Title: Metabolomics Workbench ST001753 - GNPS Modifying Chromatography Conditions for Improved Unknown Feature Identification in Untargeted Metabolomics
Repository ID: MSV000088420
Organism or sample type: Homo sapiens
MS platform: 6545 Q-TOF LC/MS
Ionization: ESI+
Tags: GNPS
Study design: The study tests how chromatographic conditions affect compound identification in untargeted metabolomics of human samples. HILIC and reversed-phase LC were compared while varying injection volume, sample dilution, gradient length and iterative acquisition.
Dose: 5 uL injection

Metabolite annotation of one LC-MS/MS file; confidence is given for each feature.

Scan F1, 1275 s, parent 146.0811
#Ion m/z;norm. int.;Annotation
131.074;106;
118.065;157;
100.075;999;C5H10NO+ loss of CH2O2
82.066;617;C5H8N+ loss of CH2O2 + H2O
60.078;21;
59.073;146;
45.032;55;
43.018;158;C2H3O+
Result: C6H12NO3+; most likely C6H11NO3 as [M+H]+. No structure assigned. Likely class: Carboxylic acids and derivatives.

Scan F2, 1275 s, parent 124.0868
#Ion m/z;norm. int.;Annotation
124.086;999;C6H10N3+ precursor
107.059;70;
83.061;663;C4H7N2+ loss of C2H3N
82.065;98;C5H8N+ loss of CH2N2
82.046;64;
66.034;94;C4H4N+ loss of C2H6N2
59.060;100;C2H7N2+ loss of C4H3N
56.049;54;C3H6N+ loss of C3H4N2
42.034;520;C2H4N+ loss of C4H6N2
Result: Ion formula C6H10N3+; adduct and structure open.

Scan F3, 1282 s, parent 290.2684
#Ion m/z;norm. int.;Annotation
290.269;999;C16H36NO3+ precursor
274.250;65;
272.256;70;
270.807;17;
263.134;72;
242.247;654;C15H32NO+ loss of CH4O2
232.179;58;
122.081;120;C4H12NO3+
120.086;40;
81.070;41;C6H9+
74.059;329;C3H8NO+
71.084;74;
57.069;27;C4H9+
43.054;72;C3H7+
Result: C16H36NO3+; most likely C16H35NO3 as [M+H]+. No structure assigned.
Chance of each structure for C16H35NO3 [M+H]+: N,N-bis(2-hydroxyethyl)dodecan-1-amine oxide, CCCCCCCCCCCC[N+]([O-])(CCO)CCO (0.38); none of these (0.62)

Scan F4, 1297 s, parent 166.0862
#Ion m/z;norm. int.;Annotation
166.085;999;C9H12NO2+ precursor
138.088;14;
124.087;457;
123.078;95;
122.094;51;
121.088;661;C8H11N+•
120.132;16;
120.084;401;
84.045;48;C4H6NO+ loss of C5H6O
Result: C9H12NO2+; most likely C9H11NO2 as [M+H]+. No structure assigned.

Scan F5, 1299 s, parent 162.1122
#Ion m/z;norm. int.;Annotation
162.113;255;C7H16NO3+ precursor
145.029;31;
134.006;81;
103.039;999;C4H7O3+ loss of C3H9N
102.092;396;C5H12NO+ loss of C2H4O2
87.101;66;
85.029;830;C4H5O2+ loss of C3H11NO
60.081;914;C3H10N+
59.072;35;
58.065;112;C3H8N+
43.019;539;C2H3O+
Result: Ion formula C7H16NO3+; adduct and structure open. Likely class: Organonitrogen compounds.

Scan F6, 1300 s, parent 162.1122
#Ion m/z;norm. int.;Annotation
162.112;205;C7H16NO3+ precursor
143.069;25;
103.039;420;C4H7O3+ loss of C3H9N
102.091;231;C5H12NO+ loss of C2H4O2
85.029;713;C4H5O2+ loss of C3H11NO
60.081;999;C3H10N+
58.067;114;
57.033;212;C3H5O+
43.018;271;C2H3O+
Result: Ion formula C7H16NO3+; adduct and structure open. Likely class: Organonitrogen compounds.

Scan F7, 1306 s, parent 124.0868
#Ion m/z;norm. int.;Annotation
124.087;999;C6H10N3+ precursor
107.061;133;
83.061;553;C4H7N2+ loss of C2H3N
82.066;19;
70.067;73;
42.034;929;C2H4N+ loss of C4H6N2
Result: Ion formula C6H10N3+; adduct and structure open.

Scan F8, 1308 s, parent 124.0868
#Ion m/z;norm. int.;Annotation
124.086;999;C6H10N3+ precursor
107.059;102;
96.044;49;
83.061;485;C4H7N2+ loss of C2H3N
80.048;43;
79.053;40;
77.038;22;
66.034;100;C4H4N+ loss of C2H6N2
55.054;49;C4H7+ loss of C2H3N3
42.034;771;C2H4N+ loss of C4H6N2
Result: Ion formula C6H10N3+; adduct and structure open.

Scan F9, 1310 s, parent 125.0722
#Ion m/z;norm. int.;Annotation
110.061;27;
84.062;200;
84.044;999;C4H6NO+ loss of C2H3N
83.062;23;
82.052;35;
71.067;103;
70.063;40;
67.055;42;C5H7+ loss of CH2N2O
66.033;60;C4H4N+ loss of C2H5NO
58.063;80;
55.018;168;C3H3O+ loss of C3H6N2
42.034;516;C2H4N+ loss of C4H5NO
41.040;30;
Result: Ion formula C6H9N2O+; adduct and structure open.

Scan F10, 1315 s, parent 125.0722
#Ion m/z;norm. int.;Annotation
125.070;505;C6H9N2O+ precursor
110.084;135;
84.062;170;
84.044;999;C4H6NO+ loss of C2H3N
83.059;168;C4H7N2+ loss of C2H2O
79.037;127;
65.059;21;
65.038;198;C5H5+ loss of CH4N2O
45.035;247;
43.037;58;
42.035;871;C2H4N+ loss of C4H5NO
Result: Ion formula C6H9N2O+; adduct and structure open.

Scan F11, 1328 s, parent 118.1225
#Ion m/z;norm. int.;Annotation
118.122;39;C6H16NO+ precursor
100.113;100;C6H14N+ loss of H2O
74.096;62;C4H12N+ loss of C2H4O
72.081;114;C4H10N+ loss of C2H6O
59.073;999;
58.065;694;C3H8N+ loss of C3H8O
46.066;32;
45.034;90;C2H5O+ loss of C4H11N
44.050;218;C2H6N+ loss of C4H10O
Result: Ion formula C6H16NO+; adduct and structure open. Likely class: Organonitrogen compounds.

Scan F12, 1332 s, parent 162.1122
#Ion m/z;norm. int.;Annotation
162.112;241;C7H16NO3+ precursor
103.039;668;C4H7O3+ loss of C3H9N
102.091;319;C5H12NO+ loss of C2H4O2
85.028;314;C4H5O2+ loss of C3H11NO
60.081;999;C3H10N+
59.073;41;
57.034;97;C3H5O+
45.057;20;
43.019;411;C2H3O+
Result: Ion formula C7H16NO3+; adduct and structure open.

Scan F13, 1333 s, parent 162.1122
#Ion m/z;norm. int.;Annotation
162.113;517;C7H16NO3+ precursor
103.039;999;C4H7O3+ loss of C3H9N
102.092;469;C5H12NO+ loss of C2H4O2
85.029;614;C4H5O2+ loss of C3H11NO
60.081;891;C3H10N+
59.073;24;
57.034;105;C3H5O+
45.058;24;
43.018;550;C2H3O+
Result: Ion formula C7H16NO3+; adduct and structure open. Likely class: Organonitrogen compounds.

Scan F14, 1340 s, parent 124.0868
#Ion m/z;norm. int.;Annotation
124.086;730;C6H10N3+ precursor
109.060;26;
107.059;290;
83.060;617;C4H7N2+ loss of C2H3N
79.053;36;
67.051;98;
66.034;60;C4H4N+ loss of C2H6N2
42.034;999;C2H4N+ loss of C4H6N2
Result: Ion formula C6H10N3+; adduct and structure open.

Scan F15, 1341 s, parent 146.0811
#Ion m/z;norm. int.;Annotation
146.079;22;
118.064;51;
100.075;999;C5H10NO+ loss of CH2O2
91.055;32;
90.011;97;
87.043;25;
86.058;47;
82.066;442;C5H8N+ loss of CH2O2 + H2O
72.079;21;
60.081;168;C3H10N+ loss of C3H2O3
59.073;100;
45.034;102;
43.055;74;C3H7+
Result: C6H12NO3+; most likely C6H11NO3 as [M+H]+. No structure assigned. Likely class: Carboxylic acids and derivatives.

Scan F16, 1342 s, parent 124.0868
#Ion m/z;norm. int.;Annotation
124.086;999;C6H10N3+ precursor
107.059;280;C6H7N2+ loss of NH3
106.074;15;
83.060;547;C4H7N2+ loss of C2H3N
69.034;56;
66.035;80;C4H4N+ loss of C2H6N2
56.050;45;C3H6N+ loss of C3H4N2
43.029;66;
42.034;664;C2H4N+ loss of C4H6N2
Result: Ion formula C6H10N3+; adduct and structure open.

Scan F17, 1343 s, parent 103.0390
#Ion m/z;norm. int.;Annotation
85.027;82;
61.026;39;
60.078;157;
57.034;181;C3H5O+ loss of CH2O2
43.018;999;C2H3O+ loss of C2H4O2
Result: Ion formula C4H7O3+; adduct and structure open.

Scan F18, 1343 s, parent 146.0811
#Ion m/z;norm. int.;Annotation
129.057;113;
128.073;39;
118.066;58;
105.951;85;
100.076;999;C5H10NO+ loss of CH2O2
82.065;278;C5H8N+ loss of CH2O2 + H2O
73.028;126;C3H5O2+ loss of C3H7NO
72.081;179;C4H10N+ loss of C2H2O3
70.065;190;C4H8N+ loss of C2H4O3
69.035;95;
59.050;90;C3H7O+ loss of C3H5NO2
45.034;90;C2H5O+
Result: C6H12NO3+; most likely C6H11NO3 as [M+H]+. No structure assigned. Likely class: Carboxylic acids and derivatives.
Chance of each structure for C6H11NO3 [M+H]+: CN1CC(O)CC1C(=O)O (0.23); O=C(O)C1CCC(O)CN1 (0.09); none of these (0.68)

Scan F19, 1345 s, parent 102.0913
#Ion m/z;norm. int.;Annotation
102.090;28;
74.022;141;
59.073;850;
58.066;999;C3H8N+ loss of C2H4O
56.049;25;
Result: Ion formula C5H12NO+; adduct and structure open. Likely class: Organonitrogen compounds.

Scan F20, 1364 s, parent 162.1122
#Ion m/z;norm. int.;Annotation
162.112;525;C7H16NO3+ precursor
103.039;965;C4H7O3+ loss of C3H9N
102.091;431;C5H12NO+ loss of C2H4O2
85.028;623;C4H5O2+ loss of C3H11NO
60.081;999;C3H10N+
59.073;36;
58.066;24;
57.034;167;C3H5O+
43.018;594;C2H3O+
41.039;37;
Result: Ion formula C7H16NO3+; adduct and structure open. Likely class: Organonitrogen compounds.

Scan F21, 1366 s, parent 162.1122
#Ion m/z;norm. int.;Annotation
162.112;481;C7H16NO3+ precursor
103.039;999;C4H7O3+ loss of C3H9N
102.091;414;C5H12NO+ loss of C2H4O2
85.029;688;C4H5O2+ loss of C3H11NO
60.081;967;C3H10N+
59.073;42;
58.066;43;C3H8N+
57.034;148;C3H5O+
43.019;596;C2H3O+
41.039;41;C3H5+
Result: Ion formula C7H16NO3+; adduct and structure open. Likely class: Organonitrogen compounds.

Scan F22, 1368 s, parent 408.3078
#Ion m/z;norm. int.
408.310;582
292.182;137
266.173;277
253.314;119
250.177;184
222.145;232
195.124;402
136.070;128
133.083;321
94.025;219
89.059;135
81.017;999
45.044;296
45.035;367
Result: Unassigned.

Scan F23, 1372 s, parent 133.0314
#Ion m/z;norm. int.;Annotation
87.085;46;
87.026;843;C4H7S+ loss of CH2O2
78.985;116;CH3O2S+ loss of C4H6
77.037;227;
73.011;89;C3H5S+ loss of C2H4O2
72.003;404;
61.011;999;C2H5S+ loss of C3H4O2
45.034;424;C2H5O+ loss of C3H4OS
44.980;427;CHS+ loss of C4H8O2
Result: Best ion formula, uncertain: C5H9O2S+.
Chance of each structure for C5H8O2S [M+H]+: 2,4-dimethyl-1,3-oxathiolan-5-one, CC1OC(=O)C(C)S1 (0.13); THTC, O=C(O)C1CCCS1 (0.04); none of these (0.83)

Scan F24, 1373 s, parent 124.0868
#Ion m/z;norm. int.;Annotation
124.087;779;C6H10N3+ precursor
107.060;66;C6H7N2+ loss of NH3
83.060;696;C4H7N2+ loss of C2H3N
66.033;65;C4H4N+ loss of C2H6N2
55.052;40;
42.035;999;C2H4N+ loss of C4H6N2
Result: Ion formula C6H10N3+; adduct and structure open.

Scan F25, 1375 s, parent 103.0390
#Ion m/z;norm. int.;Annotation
103.038;76;C4H7O3+ precursor
85.027;284;C4H5O2+ loss of H2O
77.039;58;
61.029;23;
59.072;120;
58.065;61;
57.034;242;C3H5O+ loss of CH2O2
43.018;999;C2H3O+ loss of C2H4O2
41.039;32;
Result: Ion formula C4H7O3+; adduct and structure open.

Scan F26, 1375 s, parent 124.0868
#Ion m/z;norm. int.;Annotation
124.088;999;C6H10N3+ precursor
107.061;16;
83.060;498;C4H7N2+ loss of C2H3N
82.030;38;
70.064;72;
56.045;79;
43.017;48;
42.035;791;C2H4N+ loss of C4H6N2
Result: Ion formula C6H10N3+; adduct and structure open.

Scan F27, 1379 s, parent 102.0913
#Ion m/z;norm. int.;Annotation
102.091;153;C5H12NO+ precursor
74.023;20;
59.073;758;
58.065;999;C3H8N+ loss of C2H4O
56.050;55;C3H6N+ loss of C2H6O
Result: Ion formula C5H12NO+; adduct and structure open. Likely class: Organonitrogen compounds.

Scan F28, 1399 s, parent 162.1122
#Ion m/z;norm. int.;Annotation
162.112;506;C7H16NO3+ precursor
103.039;994;C4H7O3+ loss of C3H9N
102.091;436;C5H12NO+ loss of C2H4O2
85.029;699;C4H5O2+ loss of C3H11NO
60.081;999;C3H10N+
59.073;38;
58.066;29;
57.034;155;C3H5O+
43.019;564;C2H3O+
41.039;37;
Result: Ion formula C7H16NO3+; adduct and structure open.

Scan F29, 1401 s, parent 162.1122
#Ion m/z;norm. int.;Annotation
162.112;509;C7H16NO3+ precursor
103.039;999;C4H7O3+ loss of C3H9N
102.091;435;C5H12NO+ loss of C2H4O2
85.029;700;C4H5O2+ loss of C3H11NO
60.081;937;C3H10N+
59.073;47;
58.065;29;
57.034;153;C3H5O+
43.018;571;C2H3O+
41.039;41;C3H5+
Result: Ion formula C7H16NO3+; adduct and structure open. Likely class: Organonitrogen compounds.

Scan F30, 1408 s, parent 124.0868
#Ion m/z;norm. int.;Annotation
124.087;694;C6H10N3+ precursor
108.079;76;
107.059;34;
96.044;24;
83.060;262;C4H7N2+ loss of C2H3N
80.049;49;C5H6N+ loss of CH4N2
42.034;999;C2H4N+ loss of C4H6N2
Result: Ion formula C6H10N3+; adduct and structure open.
